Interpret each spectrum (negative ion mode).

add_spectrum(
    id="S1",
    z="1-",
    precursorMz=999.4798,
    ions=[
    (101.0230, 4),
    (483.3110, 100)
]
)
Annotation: Ion C49H75O21-, likely [M+HCOO]- of C48H74O19; structure open. Estimated probability 0.92.
Ranked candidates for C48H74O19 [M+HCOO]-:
Chiisanoside, C=C(C)C1CCC2(C(=O)OC3OC(COC4OC(CO)C(OC5OC(C)C(O)C(O)C5O)C(O)C4O)C(O)C(O)C3O)CCC3(C)C(CC4OC(=O)CC(O)C5(C)C(C(=C)C)CCC3(C)C45)C12 (0.33)
something else (0.67)

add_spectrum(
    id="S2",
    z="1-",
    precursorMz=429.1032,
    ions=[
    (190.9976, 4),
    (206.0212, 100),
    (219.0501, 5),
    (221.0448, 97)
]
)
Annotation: Composition C18H21O12-; not identified further. Estimated probability 0.99.
Ranked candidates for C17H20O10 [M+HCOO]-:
Calycanthoside, COc1cc2ccc(=O)oc2c(OC)c1OC1OC(CO)C(O)C(O)C1O (0.15)
Tomenin, COc1cc2oc(=O)ccc2c(OC2OC(CO)C(O)C(O)C2O)c1OC (0.03)
something else (0.82)

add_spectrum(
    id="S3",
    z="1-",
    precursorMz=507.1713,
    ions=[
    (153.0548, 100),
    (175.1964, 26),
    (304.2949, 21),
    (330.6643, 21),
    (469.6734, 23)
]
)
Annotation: Composition C21H31O14-; not identified further. Another ion of the same compound would help confirm this. Estimated probability 0.91.

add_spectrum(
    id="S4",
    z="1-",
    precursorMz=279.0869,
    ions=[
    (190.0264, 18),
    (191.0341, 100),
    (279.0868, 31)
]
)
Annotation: Ion C14H15O6-, likely [M-H]- of C14H16O6; structure open. Estimated probability 0.99.
Ranked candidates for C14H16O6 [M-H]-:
CC(O)CC(O)Cc1cc2cc(O)cc(O)c2c(=O)o1 (0.34)
something else (0.66)

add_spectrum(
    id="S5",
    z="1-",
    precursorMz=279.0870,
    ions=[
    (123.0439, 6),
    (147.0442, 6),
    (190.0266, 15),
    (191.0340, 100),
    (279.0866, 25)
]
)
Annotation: Fragment formulas: 191.0340 C10H7O4-, 147.0442 C9H7O2-. Ion C14H15O6-, likely [M-H]- of C14H16O6; structure open. Estimated probability 0.99.
Ranked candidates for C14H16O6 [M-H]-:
CC(O)CC(O)Cc1cc2cc(O)cc(O)c2c(=O)o1 (0.34)
something else (0.66)

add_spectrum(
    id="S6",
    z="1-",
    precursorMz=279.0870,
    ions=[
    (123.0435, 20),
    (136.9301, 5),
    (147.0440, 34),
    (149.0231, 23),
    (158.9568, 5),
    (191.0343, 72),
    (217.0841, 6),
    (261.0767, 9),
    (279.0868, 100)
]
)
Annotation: Main product ions: 261.0767 C14H13O5-, 191.0343 C10H7O4-. Ion C14H15O6-, likely [M-H]- of C14H16O6; structure open. Estimated probability 0.98.
Ranked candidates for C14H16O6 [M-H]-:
CC1CC(O)CC2(Cc3cc(O)cc(O)c3C(=O)O2)O1 (0.13)
Xestodecalactone C, CC1CC(O)CC(=O)c2c(O)cc(O)cc2CC(=O)O1 (0.11)
CC(O)CC(O)Cc1cc2cc(O)cc(O)c2c(=O)o1 (0.04)
something else (0.72)

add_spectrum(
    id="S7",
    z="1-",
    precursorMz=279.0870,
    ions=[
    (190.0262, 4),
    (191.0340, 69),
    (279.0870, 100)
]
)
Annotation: Ion C14H15O6-, likely [M-H]- of C14H16O6; structure open. Estimated probability 0.99.
Ranked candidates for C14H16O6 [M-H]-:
CC(O)CC(O)Cc1cc2cc(O)cc(O)c2c(=O)o1 (0.34)
something else (0.66)

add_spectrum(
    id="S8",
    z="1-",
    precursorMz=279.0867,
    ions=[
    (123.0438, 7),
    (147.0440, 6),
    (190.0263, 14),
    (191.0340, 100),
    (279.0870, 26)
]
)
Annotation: Ion C14H15O6-, likely [M-H]- of C14H16O6; structure open. Estimated probability 0.99.
Ranked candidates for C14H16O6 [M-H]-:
CC(O)CC(O)Cc1cc2cc(O)cc(O)c2c(=O)o1 (0.34)
something else (0.66)

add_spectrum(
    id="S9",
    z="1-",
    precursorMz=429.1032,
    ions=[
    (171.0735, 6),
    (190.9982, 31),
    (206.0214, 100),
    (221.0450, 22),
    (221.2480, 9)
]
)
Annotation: Composition C18H21O12-; not identified further. Estimated probability 0.99.
Ranked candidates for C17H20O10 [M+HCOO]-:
Calycanthoside, COc1cc2ccc(=O)oc2c(OC)c1OC1OC(CO)C(O)C(O)C1O (0.15)
Tomenin, COc1cc2oc(=O)ccc2c(OC2OC(CO)C(O)C(O)C2O)c1OC (0.03)
something else (0.82)

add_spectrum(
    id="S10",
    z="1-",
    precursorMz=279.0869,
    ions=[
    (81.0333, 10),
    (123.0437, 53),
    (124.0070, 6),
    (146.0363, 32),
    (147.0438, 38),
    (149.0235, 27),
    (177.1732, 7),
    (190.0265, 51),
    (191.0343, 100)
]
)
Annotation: Fragment formulas: 191.0343 C10H7O4-, 149.0235 C8H5O3-. Ion C14H15O6-, likely [M-H]- of C14H16O6; structure open. Class: Isocoumarins and derivatives. Estimated probability 0.99.
Ranked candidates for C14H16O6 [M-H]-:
CC(O)CC(O)Cc1cc2cc(O)cc(O)c2c(=O)o1 (0.50)
Xestodecalactone C, CC1CC(O)CC(=O)c2c(O)cc(O)cc2CC(=O)O1 (0.06)
something else (0.44)

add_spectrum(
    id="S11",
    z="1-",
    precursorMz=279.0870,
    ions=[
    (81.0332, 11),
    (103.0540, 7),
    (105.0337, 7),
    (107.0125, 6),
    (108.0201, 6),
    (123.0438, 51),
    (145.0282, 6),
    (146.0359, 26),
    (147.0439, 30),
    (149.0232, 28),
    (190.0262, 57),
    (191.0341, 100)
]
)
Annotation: Assigned ions: 191.0341 C10H7O4-, 105.0337 C7H5O-. Ion C14H15O6-, likely [M-H]- of C14H16O6; structure open. Class: Isocoumarins and derivatives. Estimated probability 0.99.
Ranked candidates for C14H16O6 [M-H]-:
CC(O)CC(O)Cc1cc2cc(O)cc(O)c2c(=O)o1 (0.50)
Xestodecalactone C, CC1CC(O)CC(=O)c2c(O)cc(O)cc2CC(=O)O1 (0.06)
something else (0.44)

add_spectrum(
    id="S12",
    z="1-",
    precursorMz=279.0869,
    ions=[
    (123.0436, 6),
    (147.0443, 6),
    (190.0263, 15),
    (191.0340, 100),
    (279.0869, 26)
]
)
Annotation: Ion C14H15O6-, likely [M-H]- of C14H16O6; structure open. Estimated probability 0.99.
Ranked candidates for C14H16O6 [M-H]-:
CC(O)CC(O)Cc1cc2cc(O)cc(O)c2c(=O)o1 (0.34)
something else (0.66)

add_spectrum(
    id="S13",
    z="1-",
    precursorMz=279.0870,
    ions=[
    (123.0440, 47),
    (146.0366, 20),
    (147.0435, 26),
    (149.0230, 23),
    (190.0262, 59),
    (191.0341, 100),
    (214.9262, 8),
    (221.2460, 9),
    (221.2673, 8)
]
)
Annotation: Ion C14H15O6-, likely [M-H]- of C14H16O6; structure open. Class: Isocoumarins and derivatives. Estimated probability 0.99.
Ranked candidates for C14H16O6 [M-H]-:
CC(O)CC(O)Cc1cc2cc(O)cc(O)c2c(=O)o1 (0.50)
Xestodecalactone C, CC1CC(O)CC(=O)c2c(O)cc(O)cc2CC(=O)O1 (0.06)
something else (0.44)

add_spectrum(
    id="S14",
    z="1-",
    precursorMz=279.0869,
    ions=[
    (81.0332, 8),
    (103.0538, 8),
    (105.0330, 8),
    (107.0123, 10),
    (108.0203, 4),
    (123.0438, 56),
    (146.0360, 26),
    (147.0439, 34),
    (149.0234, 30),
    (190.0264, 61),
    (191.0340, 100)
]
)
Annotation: Ion C14H15O6-, likely [M-H]- of C14H16O6; structure open. Class: Isocoumarins and derivatives. Estimated probability 0.99.
Ranked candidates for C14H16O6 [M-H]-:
CC(O)CC(O)Cc1cc2cc(O)cc(O)c2c(=O)o1 (0.50)
Xestodecalactone C, CC1CC(O)CC(=O)c2c(O)cc(O)cc2CC(=O)O1 (0.06)
something else (0.44)

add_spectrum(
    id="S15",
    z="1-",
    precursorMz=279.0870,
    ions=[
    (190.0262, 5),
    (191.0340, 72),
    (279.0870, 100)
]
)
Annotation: Ion C14H15O6-, likely [M-H]- of C14H16O6; structure open. Estimated probability 0.99.
Ranked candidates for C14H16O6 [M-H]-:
CC(O)CC(O)Cc1cc2cc(O)cc(O)c2c(=O)o1 (0.34)
something else (0.66)

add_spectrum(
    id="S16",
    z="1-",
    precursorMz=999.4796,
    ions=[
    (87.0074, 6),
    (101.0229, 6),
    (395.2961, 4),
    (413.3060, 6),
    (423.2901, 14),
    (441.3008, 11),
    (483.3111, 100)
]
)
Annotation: Ion C49H75O21-, likely [M+HCOO]- of C48H74O19; structure open. Estimated probability 0.92.
Ranked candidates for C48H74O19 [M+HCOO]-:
Chiisanoside, C=C(C)C1CCC2(C(=O)OC3OC(COC4OC(CO)C(OC5OC(C)C(O)C(O)C5O)C(O)C4O)C(O)C(O)C3O)CCC3(C)C(CC4OC(=O)CC(O)C5(C)C(C(=C)C)CCC3(C)C45)C12 (0.33)
something else (0.67)

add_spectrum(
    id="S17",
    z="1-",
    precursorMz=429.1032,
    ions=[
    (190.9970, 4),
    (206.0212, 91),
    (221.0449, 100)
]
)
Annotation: Composition C18H21O12-; not identified further. Estimated probability 0.99.
Ranked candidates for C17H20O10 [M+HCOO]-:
Calycanthoside, COc1cc2ccc(=O)oc2c(OC)c1OC1OC(CO)C(O)C(O)C1O (0.15)
Tomenin, COc1cc2oc(=O)ccc2c(OC2OC(CO)C(O)C(O)C2O)c1OC (0.03)
something else (0.82)

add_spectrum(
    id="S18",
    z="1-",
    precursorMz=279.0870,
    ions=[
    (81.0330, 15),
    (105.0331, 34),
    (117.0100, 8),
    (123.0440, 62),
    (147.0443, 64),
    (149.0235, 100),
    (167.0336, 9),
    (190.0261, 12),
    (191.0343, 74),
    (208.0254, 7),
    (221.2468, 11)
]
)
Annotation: Fragments: 191.0343 C10H7O4-, 149.0235 C8H5O3-, 147.0443 C9H7O2-. Ion C14H15O6-, likely [M-H]- of C14H16O6; structure open. Class: Isocoumarins and derivatives. Estimated probability 0.95.
Ranked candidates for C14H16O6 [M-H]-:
CC(O)CC(O)Cc1cc2cc(O)cc(O)c2c(=O)o1 (0.50)
Xestodecalactone C, CC1CC(O)CC(=O)c2c(O)cc(O)cc2CC(=O)O1 (0.06)
something else (0.44)

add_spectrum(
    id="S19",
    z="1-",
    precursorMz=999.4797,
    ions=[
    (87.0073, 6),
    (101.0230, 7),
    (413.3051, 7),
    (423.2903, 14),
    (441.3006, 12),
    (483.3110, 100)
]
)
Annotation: Ion C49H75O21-, likely [M+HCOO]- of C48H74O19; structure open. Estimated probability 0.92.
Ranked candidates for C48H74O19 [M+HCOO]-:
Chiisanoside, C=C(C)C1CCC2(C(=O)OC3OC(COC4OC(CO)C(OC5OC(C)C(O)C(O)C5O)C(O)C4O)C(O)C(O)C3O)CCC3(C)C(CC4OC(=O)CC(O)C5(C)C(C(=C)C)CCC3(C)C45)C12 (0.33)
something else (0.67)

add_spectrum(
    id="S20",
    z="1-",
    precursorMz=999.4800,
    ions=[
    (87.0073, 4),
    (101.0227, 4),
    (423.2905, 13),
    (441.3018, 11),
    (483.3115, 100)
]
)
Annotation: Fragment formulas: 483.3115 C30H43O5-, 423.2905 C28H39O3-. Ion C49H75O21-, likely [M+HCOO]- of C48H74O19; structure open. Estimated probability 0.91.
Ranked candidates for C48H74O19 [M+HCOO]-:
Chiisanoside, C=C(C)C1CCC2(C(=O)OC3OC(COC4OC(CO)C(OC5OC(C)C(O)C(O)C5O)C(O)C4O)C(O)C(O)C3O)CCC3(C)C(CC4OC(=O)CC(O)C5(C)C(C(=C)C)CCC3(C)C45)C12 (0.33)
something else (0.67)

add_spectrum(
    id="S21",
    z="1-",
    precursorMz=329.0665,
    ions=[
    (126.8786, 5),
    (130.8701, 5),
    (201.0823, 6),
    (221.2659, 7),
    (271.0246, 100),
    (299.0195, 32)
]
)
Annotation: Ion C17H13O7-, likely [M-H]- of C17H14O7; structure open. Estimated probability 0.95.
Ranked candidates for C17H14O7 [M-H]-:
malvidin, COc1cc(-c2[o+]c3cc(O)cc(O)c3cc2O)cc(OC)c1[O-] (0.30)
Quercetin 3,3'-dimethyl ether, COc1cc(-c2oc3cc(O)cc(O)c3c(=O)c2OC)ccc1O (0.05)
3,7-Dimethylquercetin, COc1cc(O)c2c(=O)c(OC)c(-c3ccc(O)c(O)c3)oc2c1 (0.04)
something else (0.61)

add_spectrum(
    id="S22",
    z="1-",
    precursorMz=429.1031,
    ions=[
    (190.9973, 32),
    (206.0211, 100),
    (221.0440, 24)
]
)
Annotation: Composition C18H21O12-; not identified further. Estimated probability 0.99.
Ranked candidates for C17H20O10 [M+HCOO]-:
Calycanthoside, COc1cc2ccc(=O)oc2c(OC)c1OC1OC(CO)C(O)C(O)C1O (0.15)
Tomenin, COc1cc2oc(=O)ccc2c(OC2OC(CO)C(O)C(O)C2O)c1OC (0.03)
something else (0.82)

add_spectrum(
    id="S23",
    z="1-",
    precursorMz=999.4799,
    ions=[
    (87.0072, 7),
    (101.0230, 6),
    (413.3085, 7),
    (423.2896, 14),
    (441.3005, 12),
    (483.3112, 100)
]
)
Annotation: Ion C49H75O21-, likely [M+HCOO]- of C48H74O19; structure open. Estimated probability 0.92.
Ranked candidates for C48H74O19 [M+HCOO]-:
Chiisanoside, C=C(C)C1CCC2(C(=O)OC3OC(COC4OC(CO)C(OC5OC(C)C(O)C(O)C5O)C(O)C4O)C(O)C(O)C3O)CCC3(C)C(CC4OC(=O)CC(O)C5(C)C(C(=C)C)CCC3(C)C45)C12 (0.33)
something else (0.67)
